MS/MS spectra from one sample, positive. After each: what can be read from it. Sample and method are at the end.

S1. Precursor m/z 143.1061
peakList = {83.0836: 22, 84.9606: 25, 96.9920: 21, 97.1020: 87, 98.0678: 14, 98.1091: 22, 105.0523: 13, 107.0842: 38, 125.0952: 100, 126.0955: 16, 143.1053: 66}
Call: Likely formula C8H14O2 ([M+H]+, ion C8H15O2+). Likely class: Lactones. Elutes at 2.9 min.
Chance of each structure for C8H14O2 [M+H]+: 20% CCCC1CCCC(=O)O1 | 12% gamma-Octanolactone, CCCCC1CCC(=O)O1 | 68% none of these
Assigned peaks: 143.1053 precursor | 125.0952 C8H13O+ (loss of H2O) | 107.0842 C8H11+ (loss of 2 H2O) | 97.1020 C7H13+ (loss of CH2O2)

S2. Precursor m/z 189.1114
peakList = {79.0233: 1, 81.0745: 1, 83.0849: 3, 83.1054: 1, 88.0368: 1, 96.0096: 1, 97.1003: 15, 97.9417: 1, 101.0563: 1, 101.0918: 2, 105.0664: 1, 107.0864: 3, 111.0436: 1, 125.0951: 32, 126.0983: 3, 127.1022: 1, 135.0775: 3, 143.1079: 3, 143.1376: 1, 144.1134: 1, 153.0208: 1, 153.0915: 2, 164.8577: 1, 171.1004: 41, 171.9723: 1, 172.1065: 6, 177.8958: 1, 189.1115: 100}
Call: [M+H]+ of Azelaic acid (C9H16O4); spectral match. O=C(O)CCCCCCCC(=O)O Regioisomers cannot be ruled out by MS2. Class: Fatty Acyls. Elutes at 3.2 min.
Assigned peaks: 189.1115 precursor | 171.1004 C9H15O3+ (loss of H2O) | 153.0915 C9H13O2+ (loss of 2 H2O) | 125.0951 C8H13O+ (loss of CH2O2 + H2O) | 97.1003 C7H13+ (loss of C2H4O4) | 83.0849 C6H11+

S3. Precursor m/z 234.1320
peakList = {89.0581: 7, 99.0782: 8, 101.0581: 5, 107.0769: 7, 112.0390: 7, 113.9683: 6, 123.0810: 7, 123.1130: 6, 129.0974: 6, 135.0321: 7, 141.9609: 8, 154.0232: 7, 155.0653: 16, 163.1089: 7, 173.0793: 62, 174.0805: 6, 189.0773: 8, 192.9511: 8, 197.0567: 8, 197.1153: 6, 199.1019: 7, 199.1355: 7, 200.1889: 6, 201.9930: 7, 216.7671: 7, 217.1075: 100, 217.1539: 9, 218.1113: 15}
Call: Composition C10H20NO5+; not identified further. Elutes at 3.3 min.
Assigned peaks: 217.1075 C10H17O5+ (loss of NH3) | 173.0793 C8H13O4+ (loss of C2H7NO) | 123.0810 C8H11O+ | 112.0390 C5H6NO2+

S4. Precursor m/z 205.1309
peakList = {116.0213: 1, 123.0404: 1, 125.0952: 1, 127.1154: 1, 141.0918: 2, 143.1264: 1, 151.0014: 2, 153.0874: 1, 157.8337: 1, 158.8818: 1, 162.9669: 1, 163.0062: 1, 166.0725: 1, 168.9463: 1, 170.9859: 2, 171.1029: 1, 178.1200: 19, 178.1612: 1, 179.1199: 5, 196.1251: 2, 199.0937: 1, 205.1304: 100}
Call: Likely formula C10H18N2O ([M+Na]+, ion C10H18N2NaO+). Another ion of the same compound would help confirm this. Elutes at 3.3 min.
Assigned peaks: 205.1304 precursor | 178.1200 C9H17NNaO+ (loss of HCN) | 125.0952 C8H13O+ (loss of C2H5N2Na)

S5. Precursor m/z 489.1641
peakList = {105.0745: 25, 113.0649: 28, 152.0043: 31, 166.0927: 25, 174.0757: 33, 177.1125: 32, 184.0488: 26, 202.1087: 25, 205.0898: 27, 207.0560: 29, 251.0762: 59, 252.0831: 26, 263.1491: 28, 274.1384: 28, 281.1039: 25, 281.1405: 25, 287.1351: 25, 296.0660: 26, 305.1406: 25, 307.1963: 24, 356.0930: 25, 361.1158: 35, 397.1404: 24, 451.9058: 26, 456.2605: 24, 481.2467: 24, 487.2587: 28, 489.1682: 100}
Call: Unassigned. Elutes at 3.6 min.

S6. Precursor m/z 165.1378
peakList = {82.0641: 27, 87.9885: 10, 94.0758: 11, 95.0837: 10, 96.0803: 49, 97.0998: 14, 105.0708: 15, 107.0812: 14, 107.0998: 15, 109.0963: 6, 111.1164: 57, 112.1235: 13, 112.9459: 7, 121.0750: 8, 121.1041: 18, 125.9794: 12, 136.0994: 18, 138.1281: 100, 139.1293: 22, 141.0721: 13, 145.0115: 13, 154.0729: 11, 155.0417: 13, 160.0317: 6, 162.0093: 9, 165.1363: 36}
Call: Likely formula C10H16N2 ([M+H]+, ion C10H17N2+). Elutes at 4.4 min.
Chance of each structure for C10H16N2 [M+H]+: 30% 2,5-diisocyano-2,5-dimethylhexane, [C-]#[N+]C(C)(C)CCC(C)(C)[N+]#[C-] | 15% 1,8-diisocyanooctane, [C-]#[N+]CCCCCCCC[N+]#[C-] | 11% 2,2,5,5-tetramethylhexanedinitrile, CC(C)(C#N)CCC(C)(C)C#N | 5% 2,5-diisocyano-2,4-dimethylhexane, [C-]#[N+]C(C)C(C)CC(C)(C)[N+]#[C-] | 39% none of these
Assigned peaks: 165.1363 precursor | 138.1281 C9H16N+ (loss of HCN) | 136.0994 C8H12N2+• | 121.0750 C7H9N2+ (loss of C3H8) | 111.1164 C8H15+ (loss of C2H2N2) | 97.0998 C7H13+ (loss of C3H4N2) | 96.0803 C6H10N+ (loss of C4H7N) | 82.0641 C5H8N+ (loss of C5H9N)

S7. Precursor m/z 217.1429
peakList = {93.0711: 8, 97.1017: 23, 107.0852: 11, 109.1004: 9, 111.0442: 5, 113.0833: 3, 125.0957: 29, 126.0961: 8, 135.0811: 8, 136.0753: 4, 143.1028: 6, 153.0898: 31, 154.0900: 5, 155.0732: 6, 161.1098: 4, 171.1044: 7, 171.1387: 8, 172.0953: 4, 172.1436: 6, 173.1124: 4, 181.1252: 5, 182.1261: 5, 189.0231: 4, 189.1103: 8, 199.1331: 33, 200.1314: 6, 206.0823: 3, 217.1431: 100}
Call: Likely formula C11H20O4 ([M+H]+, ion C11H21O4+). Elutes at 4.4 min.
Chance of each structure for C11H20O4 [M+H]+: 54% azelaic acid monoethyl ester, CCOC(=O)CCCCCCCC(=O)O | 3% Undecanedioic acid, O=C(O)CCCCCCCCCC(=O)O | 43% none of these
Assigned peaks: 217.1431 precursor | 199.1331 C11H19O3+ (loss of H2O) | 189.1103 C9H17O4+ (loss of C2H4) | 153.0898 C9H13O2+ (loss of C2H8O2) | 135.0811 C9H11O+ (loss of C2H10O3) | 125.0957 C8H13O+ (loss of C3H8O3) | 111.0442 C6H7O2+ | 109.1004 C8H13+ | 107.0852 C8H11+ | 97.1017 C7H13+

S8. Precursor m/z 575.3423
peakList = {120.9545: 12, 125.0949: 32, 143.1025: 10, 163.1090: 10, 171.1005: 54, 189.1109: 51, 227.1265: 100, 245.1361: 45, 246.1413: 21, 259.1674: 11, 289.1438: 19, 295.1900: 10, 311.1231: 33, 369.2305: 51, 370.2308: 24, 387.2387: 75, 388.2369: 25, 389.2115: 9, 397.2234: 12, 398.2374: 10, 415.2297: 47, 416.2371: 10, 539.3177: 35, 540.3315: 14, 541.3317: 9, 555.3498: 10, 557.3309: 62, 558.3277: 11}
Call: Likely formula C29H50O11 ([M+H]+, ion C29H51O11+). Likely class: Glycerolipids. Elutes at 5.3 min.
Assigned peaks: 557.3309 C29H49O10+ (loss of H2O) | 540.3315 C29H48O9+• | 539.3177 C29H47O9+ (loss of 2 H2O) | 415.2297 C21H35O8+ | 397.2234 C21H33O7+ | 387.2387 C20H35O7+ | 295.1900 C17H27O4+ | 289.1438 C17H21O4+ | 259.1674 C17H23O2+ | 245.1361 C12H21O5+ | 227.1265 C12H19O4+ | 189.1109 C9H17O4+ | 171.1005 C9H15O3+ | 125.0949 C8H13O+

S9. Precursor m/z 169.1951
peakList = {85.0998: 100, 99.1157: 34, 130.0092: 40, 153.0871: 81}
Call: Composition C12H25+; not identified further. Elutes at 5.7 min.
Assigned peaks: 99.1157 C7H15+ (loss of C5H10) | 85.0998 C6H13+ (loss of C6H12)

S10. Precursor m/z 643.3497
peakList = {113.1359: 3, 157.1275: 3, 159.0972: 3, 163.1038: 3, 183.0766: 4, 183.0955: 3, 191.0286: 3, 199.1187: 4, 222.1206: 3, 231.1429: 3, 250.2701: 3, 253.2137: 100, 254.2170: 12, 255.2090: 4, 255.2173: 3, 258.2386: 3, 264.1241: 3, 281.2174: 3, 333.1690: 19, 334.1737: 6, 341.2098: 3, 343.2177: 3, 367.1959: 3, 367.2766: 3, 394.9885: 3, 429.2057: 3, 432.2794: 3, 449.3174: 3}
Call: Composition C28H60NaO10S2+; not identified further. Likely class: Organic sulfuric acids and derivatives. Elutes at 5.7 min.
Chance of each structure for C14H30O5S [2M+Na]+: 30% C12-ae1s (tentative), CCCCCCCCCCCCOCCOS(=O)(=O)O | 70% none of these

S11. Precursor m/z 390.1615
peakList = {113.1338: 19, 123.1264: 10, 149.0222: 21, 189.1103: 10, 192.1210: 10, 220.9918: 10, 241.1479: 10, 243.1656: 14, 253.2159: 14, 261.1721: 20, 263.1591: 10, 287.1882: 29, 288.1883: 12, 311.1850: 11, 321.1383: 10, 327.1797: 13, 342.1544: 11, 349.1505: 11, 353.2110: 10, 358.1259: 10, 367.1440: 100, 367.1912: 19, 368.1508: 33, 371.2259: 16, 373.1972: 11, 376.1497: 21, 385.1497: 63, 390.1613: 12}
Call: Not annotated. Elutes at 5.8 min.

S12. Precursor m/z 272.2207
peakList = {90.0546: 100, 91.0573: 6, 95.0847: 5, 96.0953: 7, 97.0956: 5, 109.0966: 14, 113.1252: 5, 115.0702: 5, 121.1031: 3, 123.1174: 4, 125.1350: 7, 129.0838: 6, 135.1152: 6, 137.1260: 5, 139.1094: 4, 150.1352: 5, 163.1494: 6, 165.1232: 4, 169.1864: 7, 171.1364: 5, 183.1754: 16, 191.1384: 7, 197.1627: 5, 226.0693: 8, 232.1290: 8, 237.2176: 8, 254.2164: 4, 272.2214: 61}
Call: Likely formula C15H29NO3 ([M+H]+, ion C15H30NO3+). Likely class: Carboxylic acids and derivatives. Elutes at 5.9 min.
Assigned peaks: 272.2214 precursor | 171.1364 C10H19O2+ | 123.1174 C9H15+ | 95.0847 C7H11+ | 90.0546 C3H8NO2+

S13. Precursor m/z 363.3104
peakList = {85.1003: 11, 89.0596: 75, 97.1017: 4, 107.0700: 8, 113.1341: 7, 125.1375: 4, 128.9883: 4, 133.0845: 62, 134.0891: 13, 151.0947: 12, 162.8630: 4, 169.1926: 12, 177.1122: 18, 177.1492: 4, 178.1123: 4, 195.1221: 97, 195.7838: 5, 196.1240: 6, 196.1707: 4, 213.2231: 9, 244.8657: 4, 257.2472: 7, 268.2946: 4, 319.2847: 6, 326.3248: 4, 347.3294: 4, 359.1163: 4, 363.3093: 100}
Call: C20H42O5, [M+H]+: 3,6,9,12-Tetraoxatetracosan-1-ol or an isomer (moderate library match). CCCCCCCCCCCCOCCOCCOCCOCCO Branching and double-bond position are not determined by this spectrum. Elutes at 6.8 min.
Assigned peaks: 363.3093 precursor | 319.2847 C18H39O4+ (loss of C2H4O) | 257.2472 C16H33O2+ | 195.1221 C8H19O5+

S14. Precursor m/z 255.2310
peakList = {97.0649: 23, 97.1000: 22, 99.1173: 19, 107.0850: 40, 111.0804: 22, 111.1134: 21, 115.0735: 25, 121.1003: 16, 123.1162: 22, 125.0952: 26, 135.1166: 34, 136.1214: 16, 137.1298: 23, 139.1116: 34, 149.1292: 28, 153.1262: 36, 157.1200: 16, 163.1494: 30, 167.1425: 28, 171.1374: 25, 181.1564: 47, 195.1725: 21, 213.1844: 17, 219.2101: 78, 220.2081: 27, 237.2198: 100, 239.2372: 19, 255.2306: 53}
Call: Composition C16H31O2+; not identified further. Elutes at 7.4 min.
Assigned peaks: 255.2306 precursor | 237.2198 C16H29O+ (loss of H2O) | 219.2101 C16H27+ (loss of 2 H2O) | 213.1844 C13H25O2+ (loss of C3H6) | 195.1725 C13H23O+ (loss of C3H8O) | 171.1374 C10H19O2+ (loss of C6H12) | 167.1425 C11H19O+ (loss of C5H12O) | 153.1262 C10H17O+ | 139.1116 C9H15O+ | 135.1166 C10H15+ | 125.0952 C8H13O+ | 123.1162 C9H15+ | 121.1003 C9H13+ | 111.0804 C7H11O+ | 107.0850 C8H11+ | 99.1173 C7H15+ | 97.1000 C7H13+ | 97.0649 C6H9O+

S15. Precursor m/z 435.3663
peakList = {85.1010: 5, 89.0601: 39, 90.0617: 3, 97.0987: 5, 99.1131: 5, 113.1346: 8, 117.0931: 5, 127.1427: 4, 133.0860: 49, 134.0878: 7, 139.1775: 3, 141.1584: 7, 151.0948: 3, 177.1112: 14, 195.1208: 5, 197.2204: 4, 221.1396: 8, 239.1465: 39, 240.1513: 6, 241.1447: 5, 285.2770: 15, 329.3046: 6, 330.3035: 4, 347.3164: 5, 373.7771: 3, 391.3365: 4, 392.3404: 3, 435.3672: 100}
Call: Likely formula C24H50O6 ([M+H]+, ion C24H51O6+). Likely class: Organooxygen compounds. Elutes at 7.5 min.
Chance of each structure for C24H50O6 [M+H]+: 47% CCCCCCCCCCCCCCOCCOCCOCCOCCOCCO | 53% none of these
Assigned peaks: 435.3672 precursor | 347.3164 C20H43O4+ (loss of C4H8O2) | 329.3046 C20H41O3+ | 285.2770 C18H37O2+ | 239.1465 C10H23O6+ | 195.1208 C8H19O5+ | 85.1010 C6H13+

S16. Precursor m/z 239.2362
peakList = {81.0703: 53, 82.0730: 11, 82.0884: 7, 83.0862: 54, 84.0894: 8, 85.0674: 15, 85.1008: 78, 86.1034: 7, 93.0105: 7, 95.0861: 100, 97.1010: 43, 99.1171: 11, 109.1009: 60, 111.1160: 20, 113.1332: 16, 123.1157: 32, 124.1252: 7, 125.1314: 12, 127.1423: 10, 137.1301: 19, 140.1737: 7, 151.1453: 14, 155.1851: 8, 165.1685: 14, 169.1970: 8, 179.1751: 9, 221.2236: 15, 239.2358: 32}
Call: Composition C16H31O+; not identified further. Likely class: Fatty Acyls. Elutes at 7.8 min.
Assigned peaks: 239.2358 precursor | 125.1314 C9H17+ | 123.1157 C9H15+ | 113.1332 C8H17+ | 111.1160 C8H15+ | 109.1009 C8H13+ | 99.1171 C7H15+ | 97.1010 C7H13+ | 95.0861 C7H11+ | 85.1008 C6H13+ | 83.0862 C6H11+ | 81.0703 C6H9+

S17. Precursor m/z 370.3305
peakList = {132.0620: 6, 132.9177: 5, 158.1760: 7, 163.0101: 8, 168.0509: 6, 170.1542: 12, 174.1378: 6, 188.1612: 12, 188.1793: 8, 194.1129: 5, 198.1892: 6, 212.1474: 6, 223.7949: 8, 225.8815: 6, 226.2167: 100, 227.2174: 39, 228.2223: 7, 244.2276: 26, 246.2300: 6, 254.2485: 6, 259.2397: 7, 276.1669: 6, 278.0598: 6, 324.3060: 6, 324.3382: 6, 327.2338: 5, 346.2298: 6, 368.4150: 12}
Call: Composition C22H44NO3+; not identified further. Elutes at 7.9 min.
Assigned peaks: 259.2397 C19H31+ | 254.2485 C16H32NO+ | 244.2276 C14H30NO2+ | 226.2167 C14H28NO+ | 170.1542 C10H20NO+

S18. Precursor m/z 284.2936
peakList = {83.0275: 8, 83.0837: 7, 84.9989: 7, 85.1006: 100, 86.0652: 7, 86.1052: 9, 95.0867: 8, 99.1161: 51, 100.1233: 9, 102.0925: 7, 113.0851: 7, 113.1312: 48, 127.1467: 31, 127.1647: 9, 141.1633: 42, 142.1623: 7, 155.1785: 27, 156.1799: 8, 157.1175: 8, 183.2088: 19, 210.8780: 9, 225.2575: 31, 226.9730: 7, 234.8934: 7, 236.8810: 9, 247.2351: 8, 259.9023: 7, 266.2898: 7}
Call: Composition C18H38NO+; not identified further. Elutes at 8.1 min.
Assigned peaks: 225.2575 C16H33+ (loss of C2H5NO) | 155.1785 C11H23+ | 141.1633 C10H21+ | 127.1467 C9H19+ | 113.1312 C8H17+ | 99.1161 C7H15+ | 85.1006 C6H13+

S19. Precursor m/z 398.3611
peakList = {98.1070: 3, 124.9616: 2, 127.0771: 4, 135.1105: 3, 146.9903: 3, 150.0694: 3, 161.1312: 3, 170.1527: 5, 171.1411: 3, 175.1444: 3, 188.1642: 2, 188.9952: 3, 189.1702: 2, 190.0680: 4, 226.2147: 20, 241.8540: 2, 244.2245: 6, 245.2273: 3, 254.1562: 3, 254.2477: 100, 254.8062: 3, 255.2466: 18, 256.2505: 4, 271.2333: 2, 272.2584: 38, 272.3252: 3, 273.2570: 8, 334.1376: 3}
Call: Composition C24H48NO3+; not identified further. Elutes at 8.4 min.
Assigned peaks: 272.2584 C16H34NO2+ | 254.2477 C16H32NO+ | 226.2147 C14H28NO+ | 170.1527 C10H20NO+

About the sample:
Sample origin: Homo sapiens
Acquired on: maXis
Preparation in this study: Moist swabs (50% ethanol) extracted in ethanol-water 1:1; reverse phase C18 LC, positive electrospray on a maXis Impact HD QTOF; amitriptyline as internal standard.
Clinical group: healthy
Method: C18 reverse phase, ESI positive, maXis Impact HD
Extract: ethanol-water (1:1)
Material: skin swab, pinky finger
Dataset: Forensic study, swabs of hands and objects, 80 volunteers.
